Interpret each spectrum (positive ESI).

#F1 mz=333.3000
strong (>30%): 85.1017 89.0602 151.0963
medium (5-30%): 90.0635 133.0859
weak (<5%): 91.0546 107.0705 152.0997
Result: Ion formula C19H41O4+; adduct and structure open. Estimated probability 1.00. Eluted at 336 s.
Peak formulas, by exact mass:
  85.1017 = C6H13+
  91.0546 = C7H7+
  107.0705 = C4H11O3+
  151.0963 = C6H15O4+

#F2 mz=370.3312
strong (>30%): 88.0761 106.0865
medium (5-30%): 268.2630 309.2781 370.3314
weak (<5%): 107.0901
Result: Level 3: C22H43NO3 | [M+H]+ | FA 18:1 amide of diethanolamine or isomer. Double-bond position and branching are not determined. Eluted at 336 s.
Peak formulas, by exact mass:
  88.0761 = C4H10NO+
  106.0865 = C4H12NO2+
  309.2781 = C20H37O2+ (C2H7NO lost)
  370.3314 = C22H44NO3+ (precursor)

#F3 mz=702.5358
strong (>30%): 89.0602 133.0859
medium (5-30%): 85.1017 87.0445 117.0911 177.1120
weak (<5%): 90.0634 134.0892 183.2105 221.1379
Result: C35H76NO12+; most likely C35H72O12 as [M+NH4]+. No structure assigned. Estimated probability 0.92. Eluted at 336 s.
Structure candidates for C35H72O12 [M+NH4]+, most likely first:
  CCCCCCCCCCCCCOCCOCCOCCOCCOCCOCCOCCOCCOCCOCCOCCO, p=30%
  CC(C)CCCCCCCCCCOCCOCCOCCOCCOCCOCCOCCOCCOCCOCCOCCO, p=8%
  other, p=62%
Peak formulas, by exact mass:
  85.1017 = C6H13+
  87.0445 = C4H7O2+
  89.0602 = C4H9O2+
  117.0911 = C6H13O2+
  133.0859 = C6H13O3+
  177.1120 = C8H17O4+
  183.2105 = C13H27+
  221.1379 = C10H21O5+

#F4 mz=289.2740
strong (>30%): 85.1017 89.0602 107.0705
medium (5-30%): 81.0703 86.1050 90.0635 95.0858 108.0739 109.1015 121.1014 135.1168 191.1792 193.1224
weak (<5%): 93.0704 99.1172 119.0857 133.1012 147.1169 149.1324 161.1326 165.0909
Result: C17H37O3+; most likely C17H36O3 as [M+H]+. No structure assigned. Estimated probability 0.99. Eluted at 337 s.
Structure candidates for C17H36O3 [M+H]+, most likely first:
  2-(2-tridecoxyethoxy)ethanol, CCCCCCCCCCCCCOCCOCCO, p=10%
  other, p=90%
Peak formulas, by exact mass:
  81.0703 = C6H9+
  85.1017 = C6H13+
  93.0704 = C7H9+
  95.0858 = C7H11+
  99.1172 = C7H15+
  107.0705 = C4H11O3+
  109.1015 = C8H13+
  135.1168 = C10H15+
  149.1324 = C11H17+
  191.1792 = C14H23+ (C3H14O3 lost)

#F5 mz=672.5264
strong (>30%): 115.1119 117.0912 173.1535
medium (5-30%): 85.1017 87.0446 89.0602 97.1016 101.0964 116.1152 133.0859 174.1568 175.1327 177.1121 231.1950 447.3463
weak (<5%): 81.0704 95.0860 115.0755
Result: C34H74NO11+; most likely C34H70O11 as [M+NH4]+. No structure assigned. Estimated probability 0.93. Eluted at 335 s.
Structure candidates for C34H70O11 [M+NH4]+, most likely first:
  CCCCOC(C)COC(C)COC(C)COC(C)COC(C)COC(C)COC(C)COC(C)COC(C)COC(C)CO, p=15%
  CCCCOCC(C)OCC(C)OCC(C)OCC(C)OCC(C)OCC(C)OCC(C)OCC(C)OCC(C)OCC(C)O (in silico), p=12%
  other, p=73%
Peak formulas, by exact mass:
  81.0704 = C6H9+
  85.1017 = C6H13+
  87.0446 = C4H7O2+
  89.0602 = C4H9O2+
  95.0860 = C7H11+
  97.1016 = C7H13+
  101.0964 = C6H13O+
  115.0755 = C6H11O2+
  115.1119 = C7H15O+
  117.0912 = C6H13O2+
  133.0859 = C6H13O3+
  173.1535 = C10H21O2+
  175.1327 = C9H19O3+
  177.1121 = C8H17O4+
  231.1950 = C13H27O3+

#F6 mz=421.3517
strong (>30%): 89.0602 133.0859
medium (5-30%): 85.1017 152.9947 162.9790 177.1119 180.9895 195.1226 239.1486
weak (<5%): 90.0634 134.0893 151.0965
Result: C23H49O6+; most likely C23H48O6 as [M+H]+. No structure assigned. Likely class: Organooxygen compounds. Estimated probability 0.99. Eluted at 336 s.
Structure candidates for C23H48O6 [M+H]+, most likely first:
  2-[2-[2-[2-(2-tridecoxyethoxy)ethoxy]ethoxy]ethoxy]ethanol, CCCCCCCCCCCCCOCCOCCOCCOCCOCCO, p=30%
  other, p=70%
Peak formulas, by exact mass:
  85.1017 = C6H13+
  151.0965 = C6H15O4+
  195.1226 = C8H19O5+
  239.1486 = C10H23O6+

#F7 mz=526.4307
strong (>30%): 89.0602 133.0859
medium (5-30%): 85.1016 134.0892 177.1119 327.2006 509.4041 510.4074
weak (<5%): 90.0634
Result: C27H60NO8+; most likely C27H56O8 as [M+NH4]+. No structure assigned. Estimated probability 0.96. Eluted at 335 s.
Structure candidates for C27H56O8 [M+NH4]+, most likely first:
  CCCCCCCCCCCCCOCCOCCOCCOCCOCCOCCOCCO, p=19%
  CCCCCCCCCCCC(C)OCCOCCOCCOCCOCCOCCOCCO (in silico), p=10%
  other, p=71%
Peak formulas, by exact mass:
  85.1016 = C6H13+
  327.2006 = C14H31O8+
  509.4041 = C27H57O8+ (NH3 lost)

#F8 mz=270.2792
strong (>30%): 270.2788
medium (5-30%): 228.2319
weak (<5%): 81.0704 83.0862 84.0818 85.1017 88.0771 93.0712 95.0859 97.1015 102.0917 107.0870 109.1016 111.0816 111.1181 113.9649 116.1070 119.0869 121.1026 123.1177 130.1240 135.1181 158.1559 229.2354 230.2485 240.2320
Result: C17H36NO+; most likely C17H35NO as [M+H]+. No structure assigned. Estimated probability 0.95. Eluted at 347 s.
Peak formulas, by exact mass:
  81.0704 = C6H9+
  83.0862 = C6H11+
  84.0818 = C5H10N+
  85.1017 = C6H13+
  95.0859 = C7H11+
  97.1015 = C7H13+
  102.0917 = C5H12NO+
  109.1016 = C8H13+
  116.1070 = C6H14NO+
  123.1177 = C9H15+
  228.2319 = C14H30NO+ (C3H6 lost)
  230.2485 = C14H32NO+ (C3H4 lost)
  240.2320 = C15H30NO+ (C2H6 lost)
  270.2788 = C17H36NO+ (precursor)

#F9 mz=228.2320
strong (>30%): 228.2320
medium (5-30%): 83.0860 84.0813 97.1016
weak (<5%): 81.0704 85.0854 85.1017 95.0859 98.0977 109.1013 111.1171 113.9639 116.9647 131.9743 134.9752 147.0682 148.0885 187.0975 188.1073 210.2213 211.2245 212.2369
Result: Ion formula C14H30NO+; adduct and structure open. Estimated probability 1.00. Eluted at 344 s.
Peak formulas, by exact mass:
  81.0704 = C6H9+
  83.0860 = C6H11+
  84.0813 = C5H10N+
  85.1017 = C6H13+
  95.0859 = C7H11+
  97.1016 = C7H13+
  109.1013 = C8H13+
  111.1171 = C8H15+
  210.2213 = C14H28N+ (H2O lost)
  228.2320 = C14H30NO+ (precursor)

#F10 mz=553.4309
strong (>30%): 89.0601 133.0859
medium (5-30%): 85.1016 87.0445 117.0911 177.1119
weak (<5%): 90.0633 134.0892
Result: C29H61O9+; most likely C29H60O9 as [M+H]+. No structure assigned. Estimated probability 0.93. Eluted at 333 s.
Structure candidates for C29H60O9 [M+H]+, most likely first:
  CCCCCCCCCCCCCOCCOCCOCCOCCOCCOCCOCCOCCO, p=36%
  CC(C)CCCCCCCCCCOCCOCCOCCOCCOCCOCCOCCOCCO, p=5%
  other, p=59%
Peak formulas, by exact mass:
  85.1016 = C6H13+
  87.0445 = C4H7O2+
  89.0601 = C4H9O2+
  117.0911 = C6H13O2+
  133.0859 = C6H13O3+
  177.1119 = C8H17O4+

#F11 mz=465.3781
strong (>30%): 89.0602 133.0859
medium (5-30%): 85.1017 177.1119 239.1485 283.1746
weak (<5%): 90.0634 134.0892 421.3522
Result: C25H53O7+; most likely C25H52O7 as [M+H]+. No structure assigned. Estimated probability 0.99. Eluted at 333 s.
Structure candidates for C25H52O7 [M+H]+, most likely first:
  CCCCCCCCCCCCCOCCOCCOCCOCCOCCOCCO, p=30%
  CC(C)CCCCCCCCCCOCCOCCOCCOCCOCCOCCO, p=5%
  other, p=65%
Peak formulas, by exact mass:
  85.1017 = C6H13+
  239.1485 = C10H23O6+
  283.1746 = C12H27O7+
  421.3522 = C23H49O6+ (C2H4O lost)

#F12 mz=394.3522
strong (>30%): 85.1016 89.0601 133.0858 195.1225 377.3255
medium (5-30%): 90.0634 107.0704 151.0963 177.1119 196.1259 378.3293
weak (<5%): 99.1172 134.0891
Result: C21H48NO5+; most likely C21H44O5 as [M+NH4]+. No structure assigned. Estimated probability 0.97. Eluted at 334 s.
Structure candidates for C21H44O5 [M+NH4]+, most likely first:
  2-[2-[2-(2-tridecoxyethoxy)ethoxy]ethoxy]ethanol, CCCCCCCCCCCCCOCCOCCOCCOCCO, p=30%
  2-[2-[2-[2-(11-methyldodecoxy)ethoxy]ethoxy]ethoxy]ethanol, CC(C)CCCCCCCCCCOCCOCCOCCOCCO, p=5%
  other, p=65%
Peak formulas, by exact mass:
  85.1016 = C6H13+
  99.1172 = C7H15+
  107.0704 = C4H11O3+
  151.0963 = C6H15O4+
  195.1225 = C8H19O5+
  377.3255 = C21H45O5+ (NH3 lost)

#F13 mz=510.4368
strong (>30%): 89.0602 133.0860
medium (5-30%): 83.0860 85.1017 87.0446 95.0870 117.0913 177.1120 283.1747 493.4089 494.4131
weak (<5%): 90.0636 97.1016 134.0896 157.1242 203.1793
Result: C27H60NO7+; most likely C27H56O7 as [M+NH4]+. No structure assigned. Estimated probability 0.98. Eluted at 355 s.
Structure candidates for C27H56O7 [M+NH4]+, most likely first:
  CCCCCCCCCCCCCCCOCCOCCOCCOCCOCCOCCO, p=50%
  other, p=50%
Peak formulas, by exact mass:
  83.0860 = C6H11+
  85.1017 = C6H13+
  87.0446 = C4H7O2+
  97.1016 = C7H13+
  117.0913 = C6H13O2+
  203.1793 = C15H23+
  283.1747 = C12H27O7+
  493.4089 = C27H57O7+ (NH3 lost)

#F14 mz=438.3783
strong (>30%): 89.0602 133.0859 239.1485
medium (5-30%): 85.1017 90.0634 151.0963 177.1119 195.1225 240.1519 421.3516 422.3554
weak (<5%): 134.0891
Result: C23H52NO6+; most likely C23H48O6 as [M+NH4]+. No structure assigned. Estimated probability 0.99. Eluted at 339 s.
Structure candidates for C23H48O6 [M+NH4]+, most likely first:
  2-[2-[2-[2-(2-tridecoxyethoxy)ethoxy]ethoxy]ethoxy]ethanol, CCCCCCCCCCCCCOCCOCCOCCOCCOCCO, p=30%
  other, p=70%
Peak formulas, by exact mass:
  85.1017 = C6H13+
  151.0963 = C6H15O4+
  195.1225 = C8H19O5+
  239.1485 = C10H23O6+
  421.3516 = C23H49O6+ (NH3 lost)

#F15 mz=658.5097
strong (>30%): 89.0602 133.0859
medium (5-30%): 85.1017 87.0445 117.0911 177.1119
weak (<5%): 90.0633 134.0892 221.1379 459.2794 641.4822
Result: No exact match. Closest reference: Polidocanol, CCCCCCCCCCCCOCCOCCOCCOCCOCCOCCOCCOCCOCCO ([M+NH4]+ 600.4681), shifted by +58.0419 (+C3H6O). Likely C33H68O11, observed as [M+NH4]+. The link is tentative. Eluted at 335 s.
Peak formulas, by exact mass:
  85.1017 = C6H13+
  87.0445 = C4H7O2+
  89.0602 = C4H9O2+
  117.0911 = C6H13O2+
  133.0859 = C6H13O3+
  177.1119 = C8H17O4+
  221.1379 = C10H21O5+
  641.4822 = C33H69O11+ (NH3 lost)

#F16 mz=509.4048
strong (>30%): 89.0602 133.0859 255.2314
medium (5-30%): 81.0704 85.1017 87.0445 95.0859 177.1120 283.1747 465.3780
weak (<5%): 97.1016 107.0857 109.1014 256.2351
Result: C27H57O8+; most likely C27H56O8 as [M+H]+. No structure assigned. Estimated probability 0.92. Eluted at 339 s.
Structure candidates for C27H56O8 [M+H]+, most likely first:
  CCCCCCCCCCCCCOCCOCCOCCOCCOCCOCCOCCO, p=11%
  CC(C)CCCCCCCCCCOCCOCCOCCOCCOCCOCCOCCO, p=5%
  other, p=84%
Peak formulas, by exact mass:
  81.0704 = C6H9+
  85.1017 = C6H13+
  87.0445 = C4H7O2+
  95.0859 = C7H11+
  97.1016 = C7H13+
  107.0857 = C8H11+
  109.1014 = C8H13+
  255.2314 = C16H31O2+
  283.1747 = C12H27O7+
  465.3780 = C25H53O7+ (C2H4O lost)

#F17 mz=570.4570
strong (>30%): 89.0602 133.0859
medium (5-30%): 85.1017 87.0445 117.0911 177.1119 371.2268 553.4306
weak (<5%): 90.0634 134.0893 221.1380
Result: Level 3: related to the [M+NH4]+ ion of Polidocanol, CCCCCCCCCCCCOCCOCCOCCOCCOCCOCCOCCOCCOCCO, with -CH2O (-30.0106 Da). Ion C29H64NO9+, neutral C29H60O9. Treat the relationship as a lead only. Eluted at 335 s.
Peak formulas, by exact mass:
  85.1017 = C6H13+
  87.0445 = C4H7O2+
  89.0602 = C4H9O2+
  117.0911 = C6H13O2+
  133.0859 = C6H13O3+
  177.1119 = C8H17O4+
  221.1380 = C10H21O5+
  371.2268 = C16H35O9+
  553.4306 = C29H61O9+ (NH3 lost)

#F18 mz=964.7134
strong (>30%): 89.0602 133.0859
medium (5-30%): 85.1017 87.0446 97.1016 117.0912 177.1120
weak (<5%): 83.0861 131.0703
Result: C48H102NO17+; most likely C48H98O17 as [M+NH4]+. No structure assigned. Estimated probability 0.96. Eluted at 356 s.
Structure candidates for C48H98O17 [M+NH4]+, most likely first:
  CCCCCCCCCCCCCCCCOCCOCCOCCOCCOCCOCCOCCOCCOCCOCCOCCOCCOCCOCCOCCOCCO, p=30%
  other, p=70%
Peak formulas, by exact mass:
  83.0861 = C6H11+
  85.1017 = C6H13+
  87.0446 = C4H7O2+
  89.0602 = C4H9O2+
  97.1016 = C7H13+
  117.0912 = C6H13O2+
  131.0703 = C6H11O3+
  133.0859 = C6H13O3+
  177.1120 = C8H17O4+

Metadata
Listed for the study as a whole: Homo sapiens, environmental samples
Instrument: Orbitrap (Q-Exactive)
Study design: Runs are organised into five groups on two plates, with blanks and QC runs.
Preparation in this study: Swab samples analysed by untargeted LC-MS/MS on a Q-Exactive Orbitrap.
Sample metadata: material: swab
MassIVE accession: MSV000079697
